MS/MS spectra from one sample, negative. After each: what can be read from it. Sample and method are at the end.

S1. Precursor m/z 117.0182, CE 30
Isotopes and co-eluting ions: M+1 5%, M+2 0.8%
strong (>30%): 59.013 [C2H3O2- loss of C2H2O2]
medium (5-30%): 99.925 71.013 [C3H3O2- loss of CH2O2] 117.018 [precursor]
weak (<5%): 89.023 [C3H5O3- loss of CO] 72.992
Interpretation: Composition C4H5O4-; not identified further. Eluted at 1.2 min.

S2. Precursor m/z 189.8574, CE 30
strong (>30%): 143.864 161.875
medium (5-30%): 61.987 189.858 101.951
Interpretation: Unknown. Eluted at 0.6 min.

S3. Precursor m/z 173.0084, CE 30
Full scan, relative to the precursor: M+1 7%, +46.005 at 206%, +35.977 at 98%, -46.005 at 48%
strong (>30%): 71.013 [C3H3O2-] 142.997 [C5H3O5- loss of CH2O] 112.987 [C4HO4- loss of C2H4O2] 99.008 [C4H3O3- loss of C2H2O3] 59.013 [C2H3O2-]
medium (5-30%): 117.018 129.055 111.044 128.877 155.034 145.013 83.013 [C4H3O2- loss of C2H2O4] 173.008 [precursor] 115.003 [C4H3O4- loss of C2H2O2] 111.081 124.987 73.028 [C3H5O2- loss of C3O4] 111.008 [C5H3O3- loss of CH2O3]
Interpretation: Tentative: Dehydroascorbic acid (C6H6O6, [M-H]-), O=C1OC(C(O)CO)C(=O)C1=O, or a close isomer. Eluted at 1.8 min.

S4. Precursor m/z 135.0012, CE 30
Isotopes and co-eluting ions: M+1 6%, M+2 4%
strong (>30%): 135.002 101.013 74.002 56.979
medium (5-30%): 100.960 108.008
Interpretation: Unknown. Eluted at 0.9 min.

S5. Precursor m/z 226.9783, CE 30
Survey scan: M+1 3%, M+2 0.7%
strong (>30%): 112.984 [C2F3O2-] 68.994 [CF3-]
medium (5-30%): 139.112
weak (<5%): 99.924 126.904
Interpretation: Composition C4HF6O4-; not identified further. Eluted at 1.3 min.

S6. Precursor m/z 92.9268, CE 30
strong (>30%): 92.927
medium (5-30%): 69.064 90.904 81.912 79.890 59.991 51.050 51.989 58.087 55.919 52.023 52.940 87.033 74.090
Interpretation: No annotation. Eluted at 0.3 min.

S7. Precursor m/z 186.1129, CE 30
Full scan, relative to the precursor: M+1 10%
strong (>30%): 186.113 [precursor] 125.096 [C8H13O- loss of CH3NO2] 139.872
medium (5-30%): 157.882 57.974 61.987
weak (<5%): 97.065 128.034 142.123 115.919
Interpretation: Composition C9H16NO3-; not identified further. Eluted at 0.1 min.

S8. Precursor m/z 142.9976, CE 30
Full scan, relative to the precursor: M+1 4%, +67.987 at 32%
strong (>30%): 142.998 [precursor] 71.013 [C3H3O2- loss of C2O3]
medium (5-30%): 124.988 112.988 [C4HO4- loss of CH2O] 53.002 [C3HO- loss of C2H2O4] 96.992 [C4HO3- loss of CH2O2] 57.008 61.003
Interpretation: Composition C5H3O5-; not identified further. Eluted at 1.8 min.

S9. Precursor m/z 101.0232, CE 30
strong (>30%): 73.028 [C3H5O2- loss of CO] 101.023 [precursor] 59.013 [C2H3O2- loss of C2H2O]
Interpretation: Composition C4H5O3-; not identified further. Eluted at 1.1 min.

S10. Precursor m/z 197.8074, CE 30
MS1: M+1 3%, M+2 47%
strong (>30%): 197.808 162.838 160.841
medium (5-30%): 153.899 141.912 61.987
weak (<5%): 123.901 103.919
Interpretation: No annotation. Eluted at 0.2 min.

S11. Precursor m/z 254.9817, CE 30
strong (>30%): 175.024 [C6H7O6- loss of SO3] 126.904
medium (5-30%): 254.982 [precursor] 115.003 [C4H3O4-]
weak (<5%): 71.013 [C3H3O2-] 96.959 87.008 99.008 59.013
Interpretation: Ion C6H7O9S-, likely [M-H]- of C6H8O9S; structure open. Eluted at 1.2 min.
Structure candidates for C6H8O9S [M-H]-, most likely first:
- 0.25 ascorbic acid 2-sulfate, O=C1OC(C(O)CO)C(O)=C1OS(=O)(=O)O
- 0.12 Ascorbic acid 3-sulfate, O=C1OC(C(O)CO)C(OS(=O)(=O)O)=C1O
- 0.63 something else

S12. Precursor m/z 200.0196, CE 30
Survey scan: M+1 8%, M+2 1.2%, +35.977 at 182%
strong (>30%): 72.992 [C2HO3-] 99.008 [C4H3O3-] 117.018 [C4H5O4- loss of C3HNO2]
medium (5-30%): 162.838 164.835 59.012 [C2H3O2-] 115.002 [C4H3O4- loss of C3H3NO2] 89.023 71.013 [C3H3O2-]
weak (<5%): 94.029
Interpretation: Level 4: C7H7NO6 | [M-H]-. Eluted at 1.2 min.

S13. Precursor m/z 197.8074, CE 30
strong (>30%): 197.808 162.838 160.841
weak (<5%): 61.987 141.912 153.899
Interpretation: No confident match or formula. Eluted at 0.7 min.

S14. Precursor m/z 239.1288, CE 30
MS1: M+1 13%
strong (>30%): 195.139 [C12H19O2- loss of CO2] 223.028 154.063
medium (5-30%): 167.144 [C11H19O- loss of C2O3] 239.129 [precursor] 91.021 101.060 [C5H9O2-]
weak (<5%): 182.058 109.065 111.080
Interpretation: Ion C13H19O4-, likely [M-H]- of C13H20O4; structure open. Eluted at 1.0 min.
Structure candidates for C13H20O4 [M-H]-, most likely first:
- 0.20 CC(C)CC(=O)C1=C(O)C(CC(C)C)OC1=O
- 0.80 something else

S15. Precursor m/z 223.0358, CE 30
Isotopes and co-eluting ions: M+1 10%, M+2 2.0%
strong (>30%): 136.003 223.036 [precursor]
medium (5-30%): 80.013 [C4H2NO-] 108.008
weak (<5%): 166.014 176.837 52.018 208.038
Interpretation: Best ion formula, uncertain: C9H7N2O5-. Eluted at 1.8 min.

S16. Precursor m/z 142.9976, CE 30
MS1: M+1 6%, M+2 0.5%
strong (>30%): 142.998 [precursor]
medium (5-30%): 124.987 71.013 [C3H3O2- loss of C2O3] 112.987 [C4HO4- loss of CH2O] 53.002 [C3HO- loss of C2H2O4] 140.981 96.992 [C4HO3- loss of CH2O2] 87.008 [C3H3O3- loss of C2O2]
weak (<5%): 115.003 [C4H3O4- loss of CO] 90.977
Interpretation: Composition C5H3O5-; not identified further. Eluted at 1.4 min.

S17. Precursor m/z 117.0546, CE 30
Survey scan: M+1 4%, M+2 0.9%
strong (>30%): 59.013 [C2H3O2- loss of C3H6O] 99.925
medium (5-30%): 117.055 [precursor] 73.028 [C3H5O2- loss of C2H4O]
Interpretation: Composition C5H9O3-; not identified further. Eluted at 1.5 min.

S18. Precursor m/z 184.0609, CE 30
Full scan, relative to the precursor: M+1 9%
strong (>30%): 184.061 [precursor] 112.039 [C5H6NO2- loss of C3H4O2] 124.039 [C6H6NO2- loss of C2H4O2] 59.013 [C2H3O2-] 140.071 [C7H10NO2- loss of CO2]
medium (5-30%): 71.013 [C3H3O2-] 122.060 [C7H8NO- loss of CH2O3] 166.050 [C8H8NO3- loss of H2O]
weak (<5%): 113.023
Interpretation: Composition C8H10NO4-; not identified further. Eluted at 1.6 min.

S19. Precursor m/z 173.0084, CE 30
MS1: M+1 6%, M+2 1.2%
strong (>30%): 117.018 [C4H5O4- loss of C2O2] 59.013 [C2H3O2-]
medium (5-30%): 89.023 [C3H5O3- loss of C3O3] 71.013 [C3H3O2-] 72.992 [C2HO3-] 99.008 [C4H3O3- loss of C2H2O3]
weak (<5%): 115.003
Interpretation: Best ion formula, uncertain: C6H5O6-. Another ion of the same compound would help confirm this. Eluted at 1.2 min.

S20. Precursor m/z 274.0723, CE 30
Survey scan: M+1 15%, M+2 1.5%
strong (>30%): 113.995 198.056 [C12H8NO2- loss of C2H4O3]
medium (5-30%): 170.060 [C11H8NO-] 215.058 243.054 142.065 [C10H8N-] 115.003 [C4H3O4-] 157.052 72.992 [C2HO3-] 199.063 214.051 [C12H8NO3- loss of C2H4O2] 242.046 116.049 [C8H6N-] 171.068 144.081 [C10H10N-] 156.044 [C10H6NO-] 112.987 [C4HO4-] 174.055 [C10H8NO2-]
Interpretation: Composition C14H12NO5-; not identified further. Eluted at 1.3 min.

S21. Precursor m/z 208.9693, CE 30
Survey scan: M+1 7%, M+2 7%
strong (>30%): 126.996 [C4H3N2OS- loss of H2O3S] 83.990 [C3H2NS-] 80.964 [HO3S-]
medium (5-30%): 208.969 [precursor] 129.012 [C4H5N2OS- loss of SO3]
weak (<5%): 102.001
Interpretation: Composition C4H5N2O4S2-; not identified further. Eluted at 1.2 min.

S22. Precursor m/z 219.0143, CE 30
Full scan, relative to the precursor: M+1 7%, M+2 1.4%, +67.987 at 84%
strong (>30%): 99.008 [C4H3O3-] 129.018 [C5H5O4- loss of C2H2O4] 111.008 [C5H3O3-] 71.013 [C3H3O2-] 57.033 [C3H5O-]
medium (5-30%): 85.028 [C4H5O2-] 83.013 [C4H3O2-] 73.028 [C3H5O2-] 219.014 [precursor] 173.009 [C6H5O6- loss of CH2O2]
weak (<5%): 67.018 [C4H3O-]
Interpretation: Composition C7H7O8-; not identified further. Eluted at 1.3 min.

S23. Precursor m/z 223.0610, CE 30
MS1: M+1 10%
strong (>30%): 208.037 223.061 [precursor] 164.047
medium (5-30%): 193.014 [C9H5O5- loss of C2H6] 149.023 [C8H5O3- loss of C3H6O2] 179.071 [C10H11O3- loss of CO2] 152.011 163.039 [C9H7O3- coumarate] 169.050 [C8H9O4- loss of C3H2O]
weak (<5%): 135.044 [C8H7O2- loss of C3H4O3] 167.034 [C8H7O4- loss of C3H4O]
Interpretation: C11H12O5, seen as [M-H]-. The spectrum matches Sinapic acid, COc1cc(C=CC(=O)O)cc(OC)c1O (MSI level 2). Eluted at 1.3 min.

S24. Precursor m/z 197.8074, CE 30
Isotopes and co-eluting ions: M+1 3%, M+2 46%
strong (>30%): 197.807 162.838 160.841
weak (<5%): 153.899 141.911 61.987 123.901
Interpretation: Unassigned. Eluted at 0.6 min.

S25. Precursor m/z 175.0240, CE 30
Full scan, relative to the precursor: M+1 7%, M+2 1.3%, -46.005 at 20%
strong (>30%): 115.003 [C4H3O4- loss of C2H4O2] 175.024 [precursor] 87.008 [C3H3O3- loss of C3H4O3]
medium (5-30%): 71.013 [C3H3O2-] 59.013 [C2H3O2-]
weak (<5%): 85.028 [C4H5O2- loss of C2H2O4] 72.992 [C2HO3-] 73.028 [C3H5O2-]
Interpretation: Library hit: Ascorbic acid; C6H8O6; [M-H]-; O=C1OC(C(O)CO)C(O)=C1O. The isomer OCC(O)c1oc(O)c(O)c1O fits about as well. Eluted at 1.4 min.

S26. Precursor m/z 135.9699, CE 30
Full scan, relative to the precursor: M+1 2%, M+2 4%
strong (>30%): 135.970 [precursor]
medium (5-30%): 80.964 [HO3S- loss of C2HNO]
weak (<5%): 105.959 [CNO3S- loss of CH2O] 79.956
Interpretation: Ion C2H2NO4S-, likely [M-H]- of C2H3NO4S; structure open. Eluted at 1.0 min.
Structure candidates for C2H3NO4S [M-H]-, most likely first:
- 0.19 isocyanatomethanesulfonic acid, O=C=NCS(=O)(=O)O
- 0.05 O=C1COS(=O)(=O)N1 (in silico)
- 0.76 something else

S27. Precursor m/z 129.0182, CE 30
strong (>30%): 100.987 [C3HO4- loss of C2H4] 72.992 [C2HO3- loss of C3H4O] 73.028 [C3H5O2- loss of C2O2]
medium (5-30%): 71.013 [C3H3O2- loss of C2H2O2] 111.008 [C5H3O3- loss of H2O] 83.013 [C4H3O2- loss of CH2O2] 129.018 [precursor] 101.023 [C4H5O3- loss of CO] 59.013 [C2H3O2- loss of C3H2O2] 68.997 [C3HO2- loss of C2H4O2] 56.997 [C2HO2- loss of C3H4O2]
weak (<5%): 85.028 [C4H5O2- loss of CO2] 55.018 [C3H3O- loss of C2H2O3] 87.008 [C3H3O3- loss of C2H2O] 113.007 112.884 112.118 73.072
Interpretation: Composition C5H5O4-; not identified further. Eluted at 1.4 min.

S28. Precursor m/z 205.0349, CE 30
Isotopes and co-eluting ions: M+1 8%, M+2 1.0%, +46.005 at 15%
strong (>30%): 115.003 [C4H3O4- loss of C3H6O3] 71.013 [C3H3O2-] 59.013 [C2H3O2-] 99.008 [C4H3O3-] 72.992 [C2HO3-] 75.007 [C2H3O3-]
medium (5-30%): 87.008 [C3H3O3-] 142.998 [C5H3O5- loss of C2H6O2] 145.013 [C5H5O5- loss of C2H4O2] 154.998 117.018 [C4H5O4- loss of C3H4O3] 175.024 [C6H7O6- loss of CH2O] 111.008 [C5H3O3- loss of C2H6O4] 129.018 [C5H5O4- loss of C2H4O3] 73.028 [C3H5O2-] 127.003 [C5H3O4- loss of C2H6O3] 124.987 83.013 [C4H3O2-]
Interpretation: Composition C7H9O7-; not identified further. Eluted at 1.4 min.

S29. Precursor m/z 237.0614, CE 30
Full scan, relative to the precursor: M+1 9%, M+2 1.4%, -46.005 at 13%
strong (>30%): 129.018 [C5H5O4-] 157.014 [C6H5O5- loss of C2H8O3] 159.029 [C6H7O5- loss of C2H6O3] 192.942 111.007 [C5H3O3-]
medium (5-30%): 57.033 [C3H5O-] 89.060 [C4H9O2-] 141.018 [C6H5O4- loss of C2H8O4] 121.907
Interpretation: Composition C8H13O8-; not identified further. Eluted at 1.7 min.

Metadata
Organism or sample type: Arabidopsis thaliana
MS platform: Thermo Q Exactive HF hybrid Orbitrap
Sample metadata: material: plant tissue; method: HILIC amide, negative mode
Project: Arabidopsis Nit1 knockout metabolomics
Accession: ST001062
